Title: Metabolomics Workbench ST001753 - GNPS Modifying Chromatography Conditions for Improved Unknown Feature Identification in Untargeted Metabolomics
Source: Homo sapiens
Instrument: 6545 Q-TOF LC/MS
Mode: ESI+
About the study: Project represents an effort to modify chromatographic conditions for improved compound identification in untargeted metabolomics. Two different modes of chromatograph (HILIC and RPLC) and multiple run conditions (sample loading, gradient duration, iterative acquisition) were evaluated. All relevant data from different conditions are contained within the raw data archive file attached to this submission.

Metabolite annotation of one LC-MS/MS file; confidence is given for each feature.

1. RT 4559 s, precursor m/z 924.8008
strong (>30%): 924.7993 [precursor] 907.7715 [C59H103O6+ (NH3 lost)] 651.5294 625.5135 603.5331 [C39H71O4+]
medium (5-30%): 577.5160 [C37H69O4+] 601.5169 [C39H69O4+] 46.0655 313.2517 [C22H33O+] 575.5029 [C37H67O4+] 626.5223 [C41H70O4+•] 289.2494 229.1921 627.5338 [C41H71O4+] 243.2068 487.3607 203.1779 315.2645 145.0985 578.5087 83.0849 [C6H11+] 652.5343 339.2852 646.5367 [C40H72NO5+] 908.7783 [C59H104O6+•] 71.0858 [C5H11+] 243.1724 628.5317 131.0822 571.4681 [C37H63O4+] 213.1605 200.9526 85.1011 [C6H13+]
weak (<5%): 387.2869 [C25H39O3+] 641.5189 177.1622
Interpretation: The ion is C59H106NO6+. Class: Glycerolipids.

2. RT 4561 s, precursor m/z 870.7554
strong (>30%): 573.4867 [C37H65O4+] 870.7524 [precursor] 599.5023 [C39H67O4+] 853.7275 [C55H97O6+ (NH3 lost)]
medium (5-30%): 571.4702 [C37H63O4+] 575.5024 [C37H67O4+] 574.4879 601.5157 [C39H69O4+] 600.5063 263.2350 [C18H31O+] 854.7259 261.2207 [C18H29O+]
weak (<5%): 835.7156 [C55H95O5+ (H2O + NH3 lost)] 95.0854 572.4759 576.5032 67.0543 237.2201 235.2050 81.0698
Interpretation: Lipid: TG 52:5 (C55H96O6, [M+NH4]+). Only the total of carbons and double bonds is known.

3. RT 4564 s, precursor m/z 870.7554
strong (>30%): 573.4865 [C37H65O4+] 870.7516 [precursor] 599.5026 [C39H67O4+] 853.7261 [C55H97O6+ (NH3 lost)] 571.4707 [C37H63O4+]
medium (5-30%): 575.5012 [C37H67O4+] 574.4913 601.5169 [C39H69O4+] 600.5065 854.7302 261.2202 [C18H29O+] 337.2720 [C21H37O3+] 572.4741
weak (<5%): 263.2366 [C18H31O+] 576.5026 311.2566 597.4865 81.0698 835.7153 237.2203 135.1159 602.5211 83.0855 317.2462 235.2038 67.0542
Interpretation: Level 3: TG 52:5 | C55H96O6 | [M+NH4]+. Sum composition; the individual chains are not resolved.

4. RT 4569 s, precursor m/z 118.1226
strong (>30%): 44.0500 [C2H6N+ (C4H10O lost)] 72.0809 [C4H10N+ (C2H6O lost)] 100.1116 [C6H14N+ (H2O lost)] 45.0343 [C2H5O+ (C4H11N lost)] 118.1223 [precursor] 74.0969 [C4H12N+ (C2H4O lost)]
medium (5-30%): 59.0733 58.0652 [C3H8N+ (C3H8O lost)] 53.9399 67.9340 55.9354 42.0337
weak (<5%): 70.0644 [C4H8N+ (C2H8O lost)] 43.0180 46.0663 84.9353 71.9301 60.0464
Interpretation: Neutral formula C6H15NO ([M+H]+); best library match N,N-Diethylethanolamine, SMILES CCN(CC)CCO.

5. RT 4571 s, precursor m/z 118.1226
strong (>30%): 44.0500 [C2H6N+ (C4H10O lost)] 72.0812 [C4H10N+ (C2H6O lost)] 100.1119 [C6H14N+ (H2O lost)] 45.0338 [C2H5O+ (C4H11N lost)]
medium (5-30%): 74.0961 [C4H12N+ (C2H4O lost)] 59.0734 58.0650 [C3H8N+ (C3H8O lost)] 118.1227 [precursor] 46.0656 [C2H8N+ (C4H8O lost)]
weak (<5%): 73.9373 71.9278 76.9334 83.9280 115.0524 70.0646 [C4H8N+ (C2H8O lost)] 42.0347 67.9343
Interpretation: Neutral formula C6H15NO ([M+H]+); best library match N,N-Diethylethanolamine, SMILES CCN(CC)CCO. Stereochemistry is not determined.

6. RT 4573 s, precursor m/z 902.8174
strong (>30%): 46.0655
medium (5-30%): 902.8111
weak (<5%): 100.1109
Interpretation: The ion is C57H108NO6+.

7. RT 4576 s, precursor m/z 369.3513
strong (>30%): 369.3502 [precursor] 147.1161 [C11H15+] 161.1318 [C12H17+] 81.0698 [C6H9+] 109.1010 [C8H13+] 135.1158 [C10H15+] 95.0854 [C7H11+] 83.0854 [C6H11+]
medium (5-30%): 175.1470 [C13H19+] 71.0853 [C5H11+] 149.1305 97.1011 [C7H13+] 123.1162 [C9H15+] 133.1008 [C10H13+] 57.0701 [C4H9+] 93.0696 [C7H9+] 257.2246 [C19H29+] 189.1608 201.1622 159.1148 163.1477 [C12H19+] 69.0694 [C5H9+] 121.1017 [C9H13+] 193.1932 259.2409 [C19H31+] 165.1627 [C12H21+] 119.0837 107.0844 [C8H11+] 105.0696 [C8H9+] 179.1780 287.2730 [C21H35+ (C6H10 lost)] 243.2117 205.1920 215.1794 [C16H23+] 203.1779 187.1456
Interpretation: The ion is C27H45+. Class: Steroids and steroid derivatives.

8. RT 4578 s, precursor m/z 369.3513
strong (>30%): 369.3505 [precursor] 161.1314 [C12H17+] 147.1163 [C11H15+] 81.0700 [C6H9+] 135.1160 [C10H15+] 95.0854 [C7H11+]
medium (5-30%): 109.1006 [C8H13+] 149.1318 [C11H17+] 83.0856 [C6H11+] 175.1470 [C13H19+] 123.1162 [C9H15+] 57.0700 [C4H9+] 69.0703 [C5H9+] 121.1003 [C9H13+] 133.1001 [C10H13+] 215.1785 [C16H23+] 97.1011 [C7H13+] 257.2249 [C19H29+] 71.0860 [C5H11+] 119.0853 [C9H11+] 287.2745 243.2100 [C18H27+] 189.1622 259.2400 111.1164 [C8H15+] 201.1629 [C15H21+] 203.1753 93.0691 [C7H9+] 163.1463 125.1308 229.1920 107.0847 [C8H11+] 177.1644 [C13H21+] 145.1000 [C11H13+] 219.2098 [C16H27+] 217.1945 [C16H25+]
Interpretation: The ion is C27H45+. Class: Steroids and steroid derivatives.

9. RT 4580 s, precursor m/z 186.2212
strong (>30%): 186.2205 [precursor] 130.1580 [C8H20N+ (C4H8 lost)] 57.0697 [C4H9+]
medium (5-30%): 74.0969 [C4H12N+] 41.0388 [C3H5+] 44.0502 [C2H6N+]
weak (<5%): 128.1439 [C8H18N+ (C4H10 lost)] 93.9502 152.0489 101.9653 72.0808 125.8657 51.9398
Interpretation: The ion is C12H28N+. Class: Organonitrogen compounds.

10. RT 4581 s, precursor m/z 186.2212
strong (>30%): 186.2210 [precursor] 130.1593 [C8H20N+ (C4H8 lost)] 57.0697 [C4H9+]
medium (5-30%): 41.0389 [C3H5+] 74.0961 [C4H12N+]
weak (<5%): 128.1447 110.9058 141.0640 100.9555
Interpretation: The ion is C12H28N+. Class: Organonitrogen compounds.

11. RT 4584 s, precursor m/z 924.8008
strong (>30%): 924.7967 [precursor] 625.5187 [C41H69O4+] 907.7722 [C59H103O6+ (NH3 lost)]
medium (5-30%): 603.5333 [C39H71O4+] 651.5363 [C43H71O4+] 577.5170 [C37H69O4+] 601.5178 [C39H69O4+] 46.0651 652.5358 287.2348 [C20H31O+] 313.2736 [C19H37O3+] 626.5239 121.1020 339.2819 175.1484 [C13H19+] 908.7761 269.2193 295.2408 [C22H31+] 265.2516 [C18H33O+]
weak (<5%): 631.5681 369.2725 71.0839 653.5466 [C43H73O4+] 604.5346 221.1570 297.2520 602.5227 627.5234 215.1800 [C16H23+] 578.5197 193.1993 97.0997 143.0863 137.1312 [C10H17+] 633.8270 263.2324
Interpretation: The ion is C59H106NO6+.

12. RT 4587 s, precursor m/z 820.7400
strong (>30%): 521.4551 [C33H61O4+] 549.4872 [C35H65O4+] 575.5038 [C37H67O4+]
medium (5-30%): 820.7356 [precursor] 547.4709 [C35H63O4+] 603.5329 [C39H71O4+] 522.4556 550.4916 576.5116 523.4691 [C33H63O4+]
weak (<5%): 226.9467 69.0707 [C5H9+] 604.5400 99.0803 [C6H11O+] 263.2346 548.4769 55.0538 265.2520 155.1405 255.2487 369.3502 786.9300 577.5300 71.0842
Interpretation: triacylglycerol; TG 48:2; C51H94O6; [M+NH4]+.
